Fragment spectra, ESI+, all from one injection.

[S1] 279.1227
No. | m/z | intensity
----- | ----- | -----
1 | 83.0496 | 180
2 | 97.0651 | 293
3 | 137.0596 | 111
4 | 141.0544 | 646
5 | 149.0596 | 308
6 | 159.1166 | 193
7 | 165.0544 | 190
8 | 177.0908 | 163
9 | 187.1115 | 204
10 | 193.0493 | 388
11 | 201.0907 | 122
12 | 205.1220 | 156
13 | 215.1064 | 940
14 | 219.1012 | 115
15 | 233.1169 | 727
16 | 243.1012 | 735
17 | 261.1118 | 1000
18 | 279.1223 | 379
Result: The ion is C15H19O5+. Estimated probability 1.00. Eluted at 6.5 min.
Peak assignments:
- 279.1223 C15H19O5+ precursor
- 261.1118 C15H17O4+ (loss of H2O)
- 243.1012 C15H15O3+ (loss of 2 H2O)
- 233.1169 C14H17O3+ (loss of CH2O2)
- 219.1012 C13H15O3+ (loss of C2H4O2)
- 215.1064 C14H15O2+ (loss of CH2O2 + H2O)
- 205.1220 C13H17O2+ (loss of C2H2O3)
- 201.0907 C13H13O2+ (loss of C2H6O3)
- 193.0493 C10H9O4+ (loss of C5H10O)
- 187.1115 C13H15O+ (loss of C2H4O4)
- 177.0908 C11H13O2+ (loss of C4H6O3)
- 165.0544 C9H9O3+ (loss of C6H10O2)
- 159.1166 C12H15+ (loss of C3H4O5)
- 149.0596 C9H9O2+ (loss of C6H10O3)
- 141.0544 C7H9O3+ (loss of C8H10O2)
- 137.0596 C8H9O2+ (loss of C7H10O3)
- 97.0651 C6H9O+ (loss of C9H10O4)
- 83.0496 C5H7O+ (loss of C10H12O4)

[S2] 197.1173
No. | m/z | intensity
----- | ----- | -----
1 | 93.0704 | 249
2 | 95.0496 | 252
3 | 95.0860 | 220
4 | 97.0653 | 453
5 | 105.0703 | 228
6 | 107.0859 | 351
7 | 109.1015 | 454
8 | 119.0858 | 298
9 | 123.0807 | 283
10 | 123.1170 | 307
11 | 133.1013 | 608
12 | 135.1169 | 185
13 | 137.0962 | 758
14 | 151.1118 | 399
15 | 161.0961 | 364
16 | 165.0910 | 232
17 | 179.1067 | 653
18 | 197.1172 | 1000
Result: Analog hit: Methyl jasmonate | CCC=CCC1C(=O)CCC1CC(=O)OC | [M+H]+ | delta -28.0313 | -C2H4. Likely C11H16O3, observed as [M+H]+. Treat the relationship as a lead only. Eluted at 6.6 min.
Peak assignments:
- 197.1172 C11H17O3+ precursor
- 179.1067 C11H15O2+ (loss of H2O)
- 165.0910 C10H13O2+ (loss of CH4O)
- 161.0961 C11H13O+ (loss of 2 H2O)
- 151.1118 C10H15O+ (loss of CH2O2)
- 137.0962 C9H13O+ (loss of C2H4O2)
- 123.1170 C9H15+ (loss of C2H2O3)
- 119.0858 C9H11+ (loss of C2H6O3)
- 109.1015 C8H13+ (loss of C3H4O3)
- 107.0859 C8H11+ (loss of C3H6O3)
- 105.0703 C8H9+ (loss of C3H8O3)
- 97.0653 C6H9O+ (loss of C5H8O2)
- 95.0860 C7H11+ (loss of C4H6O3)
- 95.0496 C6H7O+ (loss of C5H10O2)
- 93.0704 C7H9+ (loss of C4H8O3)

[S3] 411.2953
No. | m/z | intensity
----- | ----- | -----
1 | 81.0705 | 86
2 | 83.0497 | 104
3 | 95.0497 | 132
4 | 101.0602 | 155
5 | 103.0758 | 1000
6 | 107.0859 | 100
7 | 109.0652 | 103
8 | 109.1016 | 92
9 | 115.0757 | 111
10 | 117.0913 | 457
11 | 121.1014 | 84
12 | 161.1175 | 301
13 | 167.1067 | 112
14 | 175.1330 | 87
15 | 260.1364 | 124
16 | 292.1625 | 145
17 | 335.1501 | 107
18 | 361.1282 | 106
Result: C20H43O8+; most likely C20H42O8 as [M+H]+. No structure assigned. Estimated probability 0.94. Eluted at 6.4 min.
Peak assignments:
- 175.1330 C9H19O3+
- 167.1067 C10H15O2+
- 161.1175 C8H17O3+
- 117.0913 C6H13O2+
- 115.0757 C6H11O2+
- 109.1016 C8H13+
- 109.0652 C7H9O+
- 107.0859 C8H11+
- 103.0758 C5H11O2+
- 101.0602 C5H9O2+
- 95.0497 C6H7O+
- 83.0497 C5H7O+
- 81.0705 C6H9+

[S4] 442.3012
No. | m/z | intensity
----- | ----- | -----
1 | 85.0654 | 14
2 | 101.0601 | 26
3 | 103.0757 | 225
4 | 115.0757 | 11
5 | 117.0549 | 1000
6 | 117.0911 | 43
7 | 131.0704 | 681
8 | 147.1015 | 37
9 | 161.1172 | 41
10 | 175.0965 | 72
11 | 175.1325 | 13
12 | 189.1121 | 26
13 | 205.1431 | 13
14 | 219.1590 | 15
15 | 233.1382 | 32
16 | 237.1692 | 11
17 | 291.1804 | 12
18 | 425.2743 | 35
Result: C20H44NO9+; most likely C20H40O9 as [M+NH4]+. No structure assigned. Estimated probability 0.95. Eluted at 6.5 min.
Peak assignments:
- 175.0965 C8H15O4+
- 161.1172 C8H17O3+
- 131.0704 C6H11O3+
- 117.0911 C6H13O2+
- 117.0549 C5H9O3+
- 103.0757 C5H11O2+

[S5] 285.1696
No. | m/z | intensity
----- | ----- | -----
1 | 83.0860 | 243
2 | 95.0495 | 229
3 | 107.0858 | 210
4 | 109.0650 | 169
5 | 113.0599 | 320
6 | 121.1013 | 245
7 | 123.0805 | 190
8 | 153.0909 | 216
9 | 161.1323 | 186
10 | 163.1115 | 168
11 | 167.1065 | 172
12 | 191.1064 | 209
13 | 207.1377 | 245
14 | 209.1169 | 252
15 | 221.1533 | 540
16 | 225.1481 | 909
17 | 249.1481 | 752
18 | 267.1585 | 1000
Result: C15H25O5+; most likely C15H24O5 as [M+H]+. No structure assigned. Estimated probability 0.95. Eluted at 6.4 min.
Peak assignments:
- 267.1585 C15H23O4+ (loss of H2O)
- 249.1481 C15H21O3+ (loss of 2 H2O)
- 225.1481 C13H21O3+ (loss of C2H4O2)
- 221.1533 C14H21O2+ (loss of CH2O2 + H2O)
- 209.1169 C12H17O3+ (loss of C3H8O2)
- 207.1377 C13H19O2+ (loss of C2H6O3)
- 191.1064 C12H15O2+ (loss of C3H10O3)
- 167.1065 C10H15O2+ (loss of C5H10O3)
- 163.1115 C11H15O+ (loss of C4H10O4)
- 161.1323 C12H17+ (loss of C3H8O5)
- 153.0909 C9H13O2+ (loss of C6H12O3)
- 113.0599 C6H9O2+ (loss of C9H16O3)
- 109.0650 C7H9O+ (loss of C8H16O4)
- 107.0858 C8H11+ (loss of C7H14O5)
- 95.0495 C6H7O+ (loss of C9H18O4)
- 83.0860 C6H11+

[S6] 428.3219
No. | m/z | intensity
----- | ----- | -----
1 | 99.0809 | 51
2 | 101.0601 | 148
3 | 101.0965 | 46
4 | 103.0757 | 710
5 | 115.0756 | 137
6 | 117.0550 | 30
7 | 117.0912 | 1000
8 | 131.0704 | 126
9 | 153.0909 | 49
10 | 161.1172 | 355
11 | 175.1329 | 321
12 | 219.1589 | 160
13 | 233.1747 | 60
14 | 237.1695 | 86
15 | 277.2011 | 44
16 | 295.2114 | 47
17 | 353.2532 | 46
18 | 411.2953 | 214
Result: C20H46NO8+; most likely C20H42O8 as [M+NH4]+. No structure assigned. Class: Glycerolipids. Estimated probability 0.96. Eluted at 6.3 min.
Peak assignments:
- 411.2953 C20H43O8+ (loss of NH3)
- 353.2532 C17H37O7+ (loss of C3H9NO)
- 295.2114 C14H31O6+ (loss of C6H15NO2)
- 237.1695 C11H25O5+ (loss of C9H21NO3)
- 233.1747 C12H25O4+ (loss of C8H21NO4)
- 219.1589 C11H23O4+
- 175.1329 C9H19O3+
- 161.1172 C8H17O3+
- 153.0909 C9H13O2+
- 131.0704 C6H11O3+
- 117.0912 C6H13O2+
- 115.0756 C6H11O2+
- 103.0757 C5H11O2+
- 101.0965 C6H13O+
- 101.0601 C5H9O2+
- 99.0809 C6H11O+

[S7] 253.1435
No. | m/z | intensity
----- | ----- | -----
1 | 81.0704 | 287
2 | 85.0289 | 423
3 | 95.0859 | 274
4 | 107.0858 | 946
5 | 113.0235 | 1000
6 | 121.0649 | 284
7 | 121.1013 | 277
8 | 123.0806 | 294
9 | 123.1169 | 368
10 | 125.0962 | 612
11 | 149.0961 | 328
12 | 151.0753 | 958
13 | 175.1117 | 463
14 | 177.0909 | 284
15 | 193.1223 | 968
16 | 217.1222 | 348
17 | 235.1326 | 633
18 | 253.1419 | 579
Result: Unknown. Eluted at 6.6 min.

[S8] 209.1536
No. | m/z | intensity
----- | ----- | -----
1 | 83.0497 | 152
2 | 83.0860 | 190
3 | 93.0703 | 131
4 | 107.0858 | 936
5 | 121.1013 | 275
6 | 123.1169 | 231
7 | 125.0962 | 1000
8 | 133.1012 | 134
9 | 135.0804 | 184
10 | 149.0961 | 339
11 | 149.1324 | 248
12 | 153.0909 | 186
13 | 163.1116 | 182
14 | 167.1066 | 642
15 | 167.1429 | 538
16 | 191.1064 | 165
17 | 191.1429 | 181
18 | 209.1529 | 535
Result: The ion is C13H21O2+. Estimated probability 1.00. Eluted at 6.3 min.
Peak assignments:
- 209.1529 C13H21O2+ precursor
- 191.1429 C13H19O+ (loss of H2O)
- 167.1429 C11H19O+ (loss of C2H2O)
- 167.1066 C10H15O2+ (loss of C3H6)
- 163.1116 C11H15O+ (loss of C2H6O)
- 153.0909 C9H13O2+ (loss of C4H8)
- 149.1324 C11H17+ (loss of C2H4O2)
- 125.0962 C8H13O+ (loss of C5H8O)
- 123.1169 C9H15+ (loss of C4H6O2)
- 107.0858 C8H11+ (loss of C5H10O2)
- 93.0703 C7H9+ (loss of C6H12O2)
- 83.0860 C6H11+ (loss of C7H10O2)
- 83.0497 C5H7O+ (loss of C8H14O)

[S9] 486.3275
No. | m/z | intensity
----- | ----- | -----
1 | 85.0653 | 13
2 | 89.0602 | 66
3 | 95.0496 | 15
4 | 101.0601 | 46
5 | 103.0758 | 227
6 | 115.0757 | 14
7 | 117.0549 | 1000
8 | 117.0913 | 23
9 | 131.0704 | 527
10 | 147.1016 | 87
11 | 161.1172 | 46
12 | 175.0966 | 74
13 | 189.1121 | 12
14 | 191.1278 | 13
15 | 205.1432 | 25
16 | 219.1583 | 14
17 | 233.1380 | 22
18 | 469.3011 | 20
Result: C22H48NO10+; most likely C22H44O10 as [M+NH4]+. No structure assigned. Class: Carboxylic acids and derivatives. Estimated probability 0.99. Eluted at 6.6 min.
Possible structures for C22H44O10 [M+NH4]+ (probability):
- COCCOCCOCCOCCOCCOCCOCCOCCC(=O)OC(C)(C)C 0.16
- CCCCOCCOCCOCCOCCOCCOCCOCCOCCC(=O)OC 0.11
- CCOC(=O)CCOCCOCCOCCOCCOCCOCCOCCOC(C)C 0.05
- none of these 0.68
Peak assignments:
- 175.0966 C8H15O4+
- 161.1172 C8H17O3+
- 147.1016 C7H15O3+
- 131.0704 C6H11O3+
- 117.0549 C5H9O3+
- 103.0758 C5H11O2+
- 101.0601 C5H9O2+
- 89.0602 C4H9O2+

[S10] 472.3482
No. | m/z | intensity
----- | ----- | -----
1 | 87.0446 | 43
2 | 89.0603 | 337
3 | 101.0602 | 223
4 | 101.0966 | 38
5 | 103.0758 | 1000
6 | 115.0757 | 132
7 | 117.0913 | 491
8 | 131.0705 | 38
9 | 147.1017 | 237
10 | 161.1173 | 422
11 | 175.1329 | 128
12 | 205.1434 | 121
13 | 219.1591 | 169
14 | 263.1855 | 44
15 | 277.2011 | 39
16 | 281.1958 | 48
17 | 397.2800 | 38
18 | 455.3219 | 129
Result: C22H50NO9+; most likely C22H46O9 as [M+NH4]+. No structure assigned. Class: Organooxygen compounds. Estimated probability 0.94. Eluted at 6.4 min.
Peak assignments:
- 455.3219 C22H47O9+ (loss of NH3)
- 281.1958 C13H29O6+ (loss of C9H21NO3)
- 219.1591 C11H23O4+
- 205.1434 C10H21O4+
- 175.1329 C9H19O3+
- 161.1173 C8H17O3+
- 147.1017 C7H15O3+
- 117.0913 C6H13O2+
- 115.0757 C6H11O2+
- 103.0758 C5H11O2+
- 101.0602 C5H9O2+
- 89.0603 C4H9O2+
- 87.0446 C4H7O2+

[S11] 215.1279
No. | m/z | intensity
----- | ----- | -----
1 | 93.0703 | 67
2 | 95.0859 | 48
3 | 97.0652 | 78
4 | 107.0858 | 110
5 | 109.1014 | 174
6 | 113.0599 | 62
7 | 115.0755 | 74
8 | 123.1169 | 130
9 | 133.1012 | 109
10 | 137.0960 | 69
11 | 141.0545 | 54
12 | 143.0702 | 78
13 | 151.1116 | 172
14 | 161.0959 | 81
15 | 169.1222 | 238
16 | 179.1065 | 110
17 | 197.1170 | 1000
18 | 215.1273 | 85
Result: C11H19O4+; most likely C11H18O4 as [M+H]+. No structure assigned. Estimated probability 0.95. Eluted at 6.6 min.
Peak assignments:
- 215.1273 C11H19O4+ precursor
- 197.1170 C11H17O3+ (loss of H2O)
- 179.1065 C11H15O2+ (loss of 2 H2O)
- 169.1222 C10H17O2+ (loss of CH2O2)
- 161.0959 C11H13O+ (loss of 3 H2O)
- 151.1116 C10H15O+ (loss of CH2O2 + H2O)
- 143.0702 C7H11O3+ (loss of C4H8O)
- 141.0545 C7H9O3+ (loss of C4H10O)
- 137.0960 C9H13O+ (loss of C2H6O3)
- 123.1169 C9H15+ (loss of C2H4O4)
- 115.0755 C6H11O2+ (loss of C5H8O2)
- 113.0599 C6H9O2+ (loss of C5H10O2)
- 109.1014 C8H13+ (loss of C3H6O4)
- 107.0858 C8H11+ (loss of C3H8O4)
- 97.0652 C6H9O+ (loss of C5H10O3)
- 95.0859 C7H11+ (loss of C4H8O4)
- 93.0703 C7H9+ (loss of C4H10O4)

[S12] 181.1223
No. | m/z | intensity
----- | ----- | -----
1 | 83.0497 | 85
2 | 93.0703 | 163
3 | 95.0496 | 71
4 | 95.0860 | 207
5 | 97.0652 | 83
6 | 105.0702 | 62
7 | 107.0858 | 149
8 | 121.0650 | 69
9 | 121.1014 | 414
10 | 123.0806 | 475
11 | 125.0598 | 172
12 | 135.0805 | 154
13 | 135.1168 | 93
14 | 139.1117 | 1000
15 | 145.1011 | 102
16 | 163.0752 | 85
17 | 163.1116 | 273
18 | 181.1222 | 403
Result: The ion is C11H17O2+. Estimated probability 1.00. Eluted at 6.3 min.
Peak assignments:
- 181.1222 C11H17O2+ precursor
- 163.1116 C11H15O+ (loss of H2O)
- 139.1117 C9H15O+ (loss of C2H2O)
- 135.1168 C10H15+ (loss of CH2O2)
- 125.0598 C7H9O2+ (loss of C4H8)
- 121.0650 C8H9O+ (loss of C3H8O)
- 107.0858 C8H11+ (loss of C3H6O2)
- 105.0702 C8H9+ (loss of C3H8O2)
- 97.0652 C6H9O+ (loss of C5H8O)
- 95.0860 C7H11+ (loss of C4H6O2)
- 95.0496 C6H7O+ (loss of C5H10O)
- 93.0703 C7H9+ (loss of C4H8O2)
- 83.0497 C5H7O+ (loss of C6H10O)

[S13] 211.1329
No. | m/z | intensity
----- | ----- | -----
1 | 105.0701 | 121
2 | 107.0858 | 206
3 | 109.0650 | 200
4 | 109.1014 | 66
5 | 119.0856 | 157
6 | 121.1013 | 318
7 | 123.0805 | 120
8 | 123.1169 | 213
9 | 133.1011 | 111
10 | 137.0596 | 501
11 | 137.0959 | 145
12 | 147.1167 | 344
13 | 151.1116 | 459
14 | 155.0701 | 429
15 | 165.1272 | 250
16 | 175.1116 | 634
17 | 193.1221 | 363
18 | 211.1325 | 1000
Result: C12H19O3+; most likely C12H18O3 as [M+H]+. No structure assigned. Estimated probability 0.78. Eluted at 6.6 min.
Peak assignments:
- 211.1325 C12H19O3+ precursor
- 193.1221 C12H17O2+ (loss of H2O)
- 175.1116 C12H15O+ (loss of 2 H2O)
- 165.1272 C11H17O+ (loss of CH2O2)
- 155.0701 C8H11O3+ (loss of C4H8)
- 151.1116 C10H15O+ (loss of C2H4O2)
- 147.1167 C11H15+ (loss of CH2O2 + H2O)
- 137.0959 C9H13O+ (loss of C3H6O2)
- 137.0596 C8H9O2+ (loss of C4H10O)
- 123.1169 C9H15+ (loss of C3H4O3)
- 119.0856 C9H11+ (loss of C3H8O3)
- 109.1014 C8H13+ (loss of C4H6O3)
- 109.0650 C7H9O+ (loss of C5H10O2)
- 107.0858 C8H11+ (loss of C4H8O3)
- 105.0701 C8H9+ (loss of C4H10O3)

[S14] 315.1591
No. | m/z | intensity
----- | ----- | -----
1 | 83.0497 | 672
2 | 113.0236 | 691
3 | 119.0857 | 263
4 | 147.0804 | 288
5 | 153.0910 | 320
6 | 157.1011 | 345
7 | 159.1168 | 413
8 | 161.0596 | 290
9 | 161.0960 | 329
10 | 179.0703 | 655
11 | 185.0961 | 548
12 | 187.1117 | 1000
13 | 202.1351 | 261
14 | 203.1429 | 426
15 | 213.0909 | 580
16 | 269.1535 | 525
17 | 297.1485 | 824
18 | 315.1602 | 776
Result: The ion is C19H23O4+. Estimated probability 1.00. Eluted at 6.4 min.
Peak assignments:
- 315.1602 C19H23O4+ precursor
- 297.1485 C19H21O3+ (loss of H2O)
- 269.1535 C18H21O2+ (loss of CH2O2)
- 213.0909 C14H13O2+ (loss of C5H10O2)
- 203.1429 C14H19O+ (loss of C5H4O3)
- 202.1351 C14H18O+•
- 187.1117 C13H15O+ (loss of C6H8O3)
- 185.0961 C13H13O+ (loss of C6H10O3)
- 179.0703 C10H11O3+ (loss of C9H12O)
- 161.0960 C11H13O+ (loss of C8H10O3)
- 161.0596 C10H9O2+ (loss of C9H14O2)
- 159.1168 C12H15+ (loss of C7H8O4)
- 157.1011 C12H13+ (loss of C7H10O4)
- 153.0910 C9H13O2+ (loss of C10H10O2)
- 147.0804 C10H11O+ (loss of C9H12O3)
- 119.0857 C9H11+ (loss of C10H12O4)
- 113.0236 C5H5O3+
- 83.0497 C5H7O+

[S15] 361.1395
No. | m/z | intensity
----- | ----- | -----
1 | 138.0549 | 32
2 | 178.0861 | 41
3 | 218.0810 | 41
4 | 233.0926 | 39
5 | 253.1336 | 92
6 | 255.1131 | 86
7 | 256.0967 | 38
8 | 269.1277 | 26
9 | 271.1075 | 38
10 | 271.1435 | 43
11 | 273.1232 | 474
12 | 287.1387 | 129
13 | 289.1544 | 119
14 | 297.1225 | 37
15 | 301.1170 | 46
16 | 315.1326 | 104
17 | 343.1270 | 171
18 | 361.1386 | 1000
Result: The ion is C18H21N2O6+. Estimated probability 0.99. Eluted at 6.3 min.
Peak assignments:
- 361.1386 C18H21N2O6+ precursor
- 289.1544 C16H21N2O3+ (loss of C2O3)
- 287.1387 C16H19N2O3+ (loss of C2H2O3)
- 273.1232 C15H17N2O3+ (loss of C3H4O3)
- 271.1435 C16H19N2O2+ (loss of C2H2O4)
- 271.1075 C15H15N2O3+ (loss of C3H6O3)
- 256.0967 C15H14NO3+ (loss of C3H7NO3)
- 255.1131 C15H15N2O2+ (loss of C3H6O4)
- 253.1336 C16H17N2O+ (loss of C2H4O5)
- 233.0926 C12H13N2O3+ (loss of C6H8O3)
- 218.0810 C12H12NO3+ (loss of C6H9NO3)
- 178.0861 C10H12NO2+ (loss of C8H9NO4)
- 138.0549 C7H8NO2+

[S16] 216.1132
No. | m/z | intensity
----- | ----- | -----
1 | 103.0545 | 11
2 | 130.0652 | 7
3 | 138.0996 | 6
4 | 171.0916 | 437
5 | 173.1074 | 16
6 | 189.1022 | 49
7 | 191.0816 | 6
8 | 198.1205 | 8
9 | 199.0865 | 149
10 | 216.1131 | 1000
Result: C12H14N3O+; most likely C12H13N3O as [M+H]+. No structure assigned. Estimated probability 0.98. Eluted at 6.5 min.
Peak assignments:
- 216.1131 C12H14N3O+ precursor
- 199.0865 C12H11N2O+ (loss of NH3)
- 189.1022 C11H13N2O+ (loss of HCN)
- 171.0916 C11H11N2+ (loss of CH3NO)

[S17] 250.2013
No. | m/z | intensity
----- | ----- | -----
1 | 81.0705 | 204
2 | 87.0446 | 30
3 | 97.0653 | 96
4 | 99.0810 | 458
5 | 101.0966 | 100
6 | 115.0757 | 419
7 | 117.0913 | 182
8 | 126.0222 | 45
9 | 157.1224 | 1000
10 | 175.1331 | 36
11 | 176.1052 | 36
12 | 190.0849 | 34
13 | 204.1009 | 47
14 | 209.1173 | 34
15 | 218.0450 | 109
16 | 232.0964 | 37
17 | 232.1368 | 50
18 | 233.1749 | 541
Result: C12H28NO4+; most likely C12H24O4 as [M+NH4]+. No structure assigned. Estimated probability 0.96. Eluted at 6.3 min.
Peak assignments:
- 233.1749 C12H25O4+ (loss of NH3)
- 157.1224 C9H17O2+ (loss of C3H11NO2)
- 117.0913 C6H13O2+ (loss of C6H15NO2)
- 115.0757 C6H11O2+ (loss of C6H17NO2)
- 101.0966 C6H13O+ (loss of C6H15NO3)
- 99.0810 C6H11O+ (loss of C6H17NO3)
- 97.0653 C6H9O+ (loss of C6H19NO3)
- 81.0705 C6H9+ (loss of C6H19NO4)

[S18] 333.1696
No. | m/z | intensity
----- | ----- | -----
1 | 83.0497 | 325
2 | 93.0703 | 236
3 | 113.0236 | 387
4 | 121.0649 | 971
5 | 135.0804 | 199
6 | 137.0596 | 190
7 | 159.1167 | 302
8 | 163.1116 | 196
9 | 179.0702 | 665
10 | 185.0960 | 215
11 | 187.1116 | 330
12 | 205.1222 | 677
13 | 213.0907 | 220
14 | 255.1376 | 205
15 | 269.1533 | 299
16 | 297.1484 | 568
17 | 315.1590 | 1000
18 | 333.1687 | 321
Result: The ion is C19H25O5+. Estimated probability 1.00. Eluted at 6.6 min.
Peak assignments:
- 333.1687 C19H25O5+ precursor
- 315.1590 C19H23O4+ (loss of H2O)
- 297.1484 C19H21O3+ (loss of 2 H2O)
- 269.1533 C18H21O2+ (loss of CH2O2 + H2O)
- 255.1376 C17H19O2+ (loss of C2H6O3)
- 213.0907 C14H13O2+ (loss of C5H12O3)
- 205.1222 C13H17O2+ (loss of C6H8O3)
- 187.1116 C13H15O+ (loss of C6H10O4)
- 185.0960 C13H13O+ (loss of C6H12O4)
- 179.0702 C10H11O3+ (loss of C9H14O2)
- 163.1116 C11H15O+ (loss of C8H10O4)
- 159.1167 C12H15+ (loss of C7H10O5)
- 137.0596 C8H9O2+ (loss of C11H16O3)
- 121.0649 C8H9O+
- 113.0236 C5H5O3+
- 93.0703 C7H9+
- 83.0497 C5H7O+

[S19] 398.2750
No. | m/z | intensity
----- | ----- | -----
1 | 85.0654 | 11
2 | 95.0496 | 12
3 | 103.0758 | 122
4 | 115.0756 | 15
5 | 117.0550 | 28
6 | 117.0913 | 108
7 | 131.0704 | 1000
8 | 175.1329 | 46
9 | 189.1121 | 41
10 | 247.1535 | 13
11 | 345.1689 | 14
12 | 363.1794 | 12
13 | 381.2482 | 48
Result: C18H40NO8+; most likely C18H36O8 as [M+NH4]+. No structure assigned. Class: Organooxygen compounds. Estimated probability 0.97. Eluted at 6.3 min.
Possible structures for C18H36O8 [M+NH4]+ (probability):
- CC(O)COC(C)COC(C)COC(C)COC(C)COC(C)C(=O)O (in silico) 0.14
- CC(O)COC(C)COC(C)COC(C)C(=O)OC(C)COC(C)CO 0.05
- none of these 0.81
Peak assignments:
- 381.2482 C18H37O8+ (loss of NH3)
- 189.1121 C9H17O4+
- 175.1329 C9H19O3+
- 131.0704 C6H11O3+
- 117.0913 C6H13O2+
- 103.0758 C5H11O2+

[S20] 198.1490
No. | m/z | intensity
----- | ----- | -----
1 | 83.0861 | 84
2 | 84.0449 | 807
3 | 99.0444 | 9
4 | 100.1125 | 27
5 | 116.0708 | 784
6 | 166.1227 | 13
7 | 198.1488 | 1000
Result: The ion is C11H20NO2+. Estimated probability 1.00. Eluted at 6.5 min.
Peak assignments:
- 198.1488 C11H20NO2+ precursor
- 116.0708 C5H10NO2+ (loss of C6H10)
- 84.0449 C4H6NO+ (loss of C7H14O)
- 83.0861 C6H11+ (loss of C5H9NO2)

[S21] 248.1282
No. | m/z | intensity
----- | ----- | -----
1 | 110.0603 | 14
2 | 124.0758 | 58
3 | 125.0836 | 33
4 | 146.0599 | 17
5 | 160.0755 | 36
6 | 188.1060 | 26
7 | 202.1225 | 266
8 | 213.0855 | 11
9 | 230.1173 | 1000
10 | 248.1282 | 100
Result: C14H18NO3+; most likely C14H17NO3 as [M+H]+. No structure assigned. Estimated probability 0.85. Eluted at 6.4 min.
Peak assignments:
- 248.1282 C14H18NO3+ precursor
- 230.1173 C14H16NO2+ (loss of H2O)
- 202.1225 C13H16NO+ (loss of CH2O2)
- 124.0758 C7H10NO+ (loss of C7H8O2)

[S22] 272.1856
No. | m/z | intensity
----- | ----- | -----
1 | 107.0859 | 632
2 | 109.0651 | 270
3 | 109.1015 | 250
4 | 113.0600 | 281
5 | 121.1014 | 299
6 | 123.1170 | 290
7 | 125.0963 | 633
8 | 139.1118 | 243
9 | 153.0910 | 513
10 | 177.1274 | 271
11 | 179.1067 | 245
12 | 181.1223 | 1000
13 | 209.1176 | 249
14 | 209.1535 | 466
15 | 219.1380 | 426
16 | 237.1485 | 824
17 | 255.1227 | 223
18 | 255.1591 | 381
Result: The ion is C14H26NO4+. Estimated probability 0.97. Eluted at 6.3 min.
Peak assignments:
- 255.1591 C14H23O4+ (loss of NH3)
- 237.1485 C14H21O3+ (loss of H2O + NH3)
- 219.1380 C14H19O2+ (loss of 2 H2O + NH3)
- 209.1535 C13H21O2+ (loss of CH5NO2)
- 209.1176 C12H17O3+ (loss of C2H9NO)
- 181.1223 C11H17O2+ (loss of C3H9NO2)
- 179.1067 C11H15O2+ (loss of C3H11NO2)
- 177.1274 C12H17O+ (loss of C2H9NO3)
- 153.0910 C9H13O2+ (loss of C5H13NO2)
- 139.1118 C9H15O+ (loss of C5H11NO3)
- 125.0963 C8H13O+ (loss of C6H13NO3)
- 123.1170 C9H15+ (loss of C5H11NO4)
- 113.0600 C6H9O2+ (loss of C8H17NO2)
- 109.1015 C8H13+ (loss of C6H13NO4)
- 109.0651 C7H9O+ (loss of C7H17NO3)
- 107.0859 C8H11+ (loss of C6H15NO4)

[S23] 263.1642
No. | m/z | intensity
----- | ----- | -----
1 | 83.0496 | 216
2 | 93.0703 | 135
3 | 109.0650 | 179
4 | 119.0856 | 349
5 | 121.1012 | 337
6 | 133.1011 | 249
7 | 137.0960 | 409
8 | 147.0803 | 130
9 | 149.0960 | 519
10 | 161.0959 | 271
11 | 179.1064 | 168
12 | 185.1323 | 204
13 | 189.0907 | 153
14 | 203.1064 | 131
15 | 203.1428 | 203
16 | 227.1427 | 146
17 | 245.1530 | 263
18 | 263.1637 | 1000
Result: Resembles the [M+H]+ spectrum of Rupestonic acid (C=C(C(=O)O)C1CCC(C)C2CC(=O)C(C)=C2C1, m/z 249.1485); the precursor differs by +CH2. Formula C16H22O3, [M+H]+. The formula is firmer than the structure. Eluted at 6.5 min.
Peak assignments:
- 263.1637 C16H23O3+ precursor
- 245.1530 C16H21O2+ (loss of H2O)
- 227.1427 C16H19O+ (loss of 2 H2O)
- 203.1428 C14H19O+ (loss of C2H4O2)
- 203.1064 C13H15O2+ (loss of C3H8O)
- 189.0907 C12H13O2+ (loss of C4H10O)
- 185.1323 C14H17+ (loss of C2H6O3)
- 161.0959 C11H13O+ (loss of C5H10O2)
- 147.0803 C10H11O+ (loss of C6H12O2)
- 137.0960 C9H13O+ (loss of C7H10O2)
- 119.0856 C9H11+ (loss of C7H12O3)
- 109.0650 C7H9O+ (loss of C9H14O2)
- 93.0703 C7H9+ (loss of C9H14O3)
- 83.0496 C5H7O+ (loss of C11H16O2)

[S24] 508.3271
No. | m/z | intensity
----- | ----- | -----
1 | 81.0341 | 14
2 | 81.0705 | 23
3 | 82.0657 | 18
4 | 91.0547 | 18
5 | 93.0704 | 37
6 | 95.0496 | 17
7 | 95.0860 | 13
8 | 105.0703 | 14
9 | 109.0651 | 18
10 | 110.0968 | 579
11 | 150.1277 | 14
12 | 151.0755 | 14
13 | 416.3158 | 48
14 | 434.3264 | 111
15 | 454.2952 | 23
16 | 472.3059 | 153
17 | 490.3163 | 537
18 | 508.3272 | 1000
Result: The ion is C28H46NO7+. Estimated probability 1.00. Eluted at 6.4 min.
Peak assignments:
- 508.3272 C28H46NO7+ precursor
- 490.3163 C28H44NO6+ (loss of H2O)
- 472.3059 C28H42NO5+ (loss of 2 H2O)
- 434.3264 C26H44NO4+ (loss of C2H2O3)
- 416.3158 C26H42NO3+ (loss of C2H4O4)
- 110.0968 C7H12N+
- 93.0704 C7H9+

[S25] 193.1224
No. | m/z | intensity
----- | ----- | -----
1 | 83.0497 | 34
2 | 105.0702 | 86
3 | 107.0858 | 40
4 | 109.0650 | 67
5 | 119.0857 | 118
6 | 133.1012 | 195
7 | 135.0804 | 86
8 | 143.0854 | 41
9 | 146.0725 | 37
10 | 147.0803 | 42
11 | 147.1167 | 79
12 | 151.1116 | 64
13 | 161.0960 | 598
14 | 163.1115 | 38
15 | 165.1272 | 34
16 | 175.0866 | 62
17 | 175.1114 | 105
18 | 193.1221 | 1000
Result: The ion is C12H17O2+. Estimated probability 1.00. Eluted at 6.4 min.
Peak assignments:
- 193.1221 C12H17O2+ precursor
- 175.1114 C12H15O+ (loss of H2O)
- 165.1272 C11H17O+ (loss of CO)
- 163.1115 C11H15O+ (loss of CH2O)
- 161.0960 C11H13O+ (loss of CH4O)
- 151.1116 C10H15O+ (loss of C2H2O)
- 147.1167 C11H15+ (loss of CH2O2)
- 147.0803 C10H11O+ (loss of C2H6O)
- 143.0854 C11H11+ (loss of CH6O2)
- 119.0857 C9H11+ (loss of C3H6O2)
- 109.0650 C7H9O+ (loss of C5H8O)
- 107.0858 C8H11+ (loss of C4H6O2)
- 105.0702 C8H9+ (loss of C4H8O2)
- 83.0497 C5H7O+ (loss of C7H10O)

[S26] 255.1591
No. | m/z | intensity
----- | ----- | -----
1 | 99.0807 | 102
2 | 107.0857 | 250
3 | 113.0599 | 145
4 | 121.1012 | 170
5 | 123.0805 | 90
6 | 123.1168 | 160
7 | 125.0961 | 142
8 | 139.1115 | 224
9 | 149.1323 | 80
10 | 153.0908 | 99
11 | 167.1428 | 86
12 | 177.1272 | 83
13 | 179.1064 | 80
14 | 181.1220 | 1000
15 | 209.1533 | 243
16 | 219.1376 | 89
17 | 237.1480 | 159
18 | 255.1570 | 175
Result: The ion is C14H23O4+. Estimated probability 1.00. Eluted at 6.3 min.
Peak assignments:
- 255.1570 C14H23O4+ precursor
- 237.1480 C14H21O3+ (loss of H2O)
- 219.1376 C14H19O2+ (loss of 2 H2O)
- 209.1533 C13H21O2+ (loss of CH2O2)
- 181.1220 C11H17O2+ (loss of C3H6O2)
- 179.1064 C11H15O2+ (loss of C3H8O2)
- 177.1272 C12H17O+ (loss of C2H6O3)
- 167.1428 C11H19O+ (loss of C3H4O3)
- 153.0908 C9H13O2+ (loss of C5H10O2)
- 149.1323 C11H17+ (loss of C3H6O4)
- 139.1115 C9H15O+ (loss of C5H8O3)
- 125.0961 C8H13O+ (loss of C6H10O3)
- 123.1168 C9H15+ (loss of C5H8O4)
- 113.0599 C6H9O2+ (loss of C8H14O2)
- 107.0857 C8H11+ (loss of C6H12O4)
- 99.0807 C6H11O+ (loss of C8H12O3)

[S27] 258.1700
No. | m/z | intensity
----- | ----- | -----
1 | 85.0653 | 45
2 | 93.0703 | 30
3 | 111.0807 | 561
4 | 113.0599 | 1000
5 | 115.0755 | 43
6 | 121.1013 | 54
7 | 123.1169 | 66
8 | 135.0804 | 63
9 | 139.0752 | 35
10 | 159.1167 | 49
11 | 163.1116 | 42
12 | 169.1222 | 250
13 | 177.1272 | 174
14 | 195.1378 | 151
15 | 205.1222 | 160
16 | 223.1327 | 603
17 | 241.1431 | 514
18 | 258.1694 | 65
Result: The ion is C13H24NO4+. Estimated probability 1.00. Eluted at 6.5 min.
Peak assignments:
- 258.1694 C13H24NO4+ precursor
- 241.1431 C13H21O4+ (loss of NH3)
- 223.1327 C13H19O3+ (loss of H2O + NH3)
- 205.1222 C13H17O2+ (loss of 2 H2O + NH3)
- 195.1378 C12H19O2+ (loss of CH5NO2)
- 177.1272 C12H17O+ (loss of CH7NO3)
- 169.1222 C10H17O2+ (loss of C3H7NO2)
- 163.1116 C11H15O+ (loss of C2H9NO3)
- 159.1167 C12H15+ (loss of CH9NO4)
- 123.1169 C9H15+ (loss of C4H9NO4)
- 115.0755 C6H11O2+ (loss of C7H13NO2)
- 113.0599 C6H9O2+ (loss of C7H15NO2)
- 111.0807 C7H11O+ (loss of C6H13NO3)
- 85.0653 C5H9O+ (loss of C8H15NO3)

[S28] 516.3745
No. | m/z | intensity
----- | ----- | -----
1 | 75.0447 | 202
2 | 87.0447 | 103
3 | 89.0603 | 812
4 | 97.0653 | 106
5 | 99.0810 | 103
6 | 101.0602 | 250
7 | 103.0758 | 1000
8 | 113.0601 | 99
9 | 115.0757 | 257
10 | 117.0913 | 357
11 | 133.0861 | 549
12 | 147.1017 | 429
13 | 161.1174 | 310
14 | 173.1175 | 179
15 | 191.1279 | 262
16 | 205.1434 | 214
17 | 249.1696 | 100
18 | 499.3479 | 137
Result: C24H54NO10+; most likely C24H50O10 as [M+NH4]+. No structure assigned. Class: Organooxygen compounds. Estimated probability 0.98. Eluted at 6.5 min.
Peak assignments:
- 499.3479 C24H51O10+ (loss of NH3)
- 249.1696 C12H25O5+
- 205.1434 C10H21O4+
- 191.1279 C9H19O4+
- 173.1175 C9H17O3+
- 161.1174 C8H17O3+
- 147.1017 C7H15O3+
- 117.0913 C6H13O2+
- 115.0757 C6H11O2+
- 113.0601 C6H9O2+
- 103.0758 C5H11O2+
- 101.0602 C5H9O2+
- 99.0810 C6H11O+
- 97.0653 C6H9O+
- 89.0603 C4H9O2+
- 87.0447 C4H7O2+
- 75.0447 C3H7O2+

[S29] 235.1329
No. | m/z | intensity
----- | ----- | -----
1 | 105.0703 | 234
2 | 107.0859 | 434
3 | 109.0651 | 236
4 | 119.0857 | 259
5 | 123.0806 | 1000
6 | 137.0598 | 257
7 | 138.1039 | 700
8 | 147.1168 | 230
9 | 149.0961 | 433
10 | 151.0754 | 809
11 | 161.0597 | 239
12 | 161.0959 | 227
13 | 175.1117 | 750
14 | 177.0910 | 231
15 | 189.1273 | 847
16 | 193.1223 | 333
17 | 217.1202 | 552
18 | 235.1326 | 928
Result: The ion is C14H19O3+. Estimated probability 1.00. Eluted at 6.6 min.
Peak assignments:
- 235.1326 C14H19O3+ precursor
- 193.1223 C12H17O2+ (loss of C2H2O)
- 189.1273 C13H17O+ (loss of CH2O2)
- 177.0910 C11H13O2+ (loss of C3H6O)
- 175.1117 C12H15O+ (loss of C2H4O2)
- 161.0959 C11H13O+ (loss of C3H6O2)
- 161.0597 C10H9O2+ (loss of C4H10O)
- 151.0754 C9H11O2+ (loss of C5H8O)
- 147.1168 C11H15+ (loss of C3H4O3)
- 137.0598 C8H9O2+ (loss of C6H10O)
- 119.0857 C9H11+ (loss of C5H8O3)
- 109.0651 C7H9O+ (loss of C7H10O2)
- 107.0859 C8H11+ (loss of C6H8O3)
- 105.0703 C8H9+ (loss of C6H10O3)

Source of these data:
Organism listed for the study: Bacillariophyta
Acquired on: Q Exactive
Preparation in this study: Culture extracts concentrated by PPL solid-phase extraction; analysed on a Q Exactive LC-MS.
Extract: PPL solid-phase extraction
Data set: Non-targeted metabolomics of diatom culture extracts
Keywords: Diatom, Exometabolome, Environmental Metabolomics
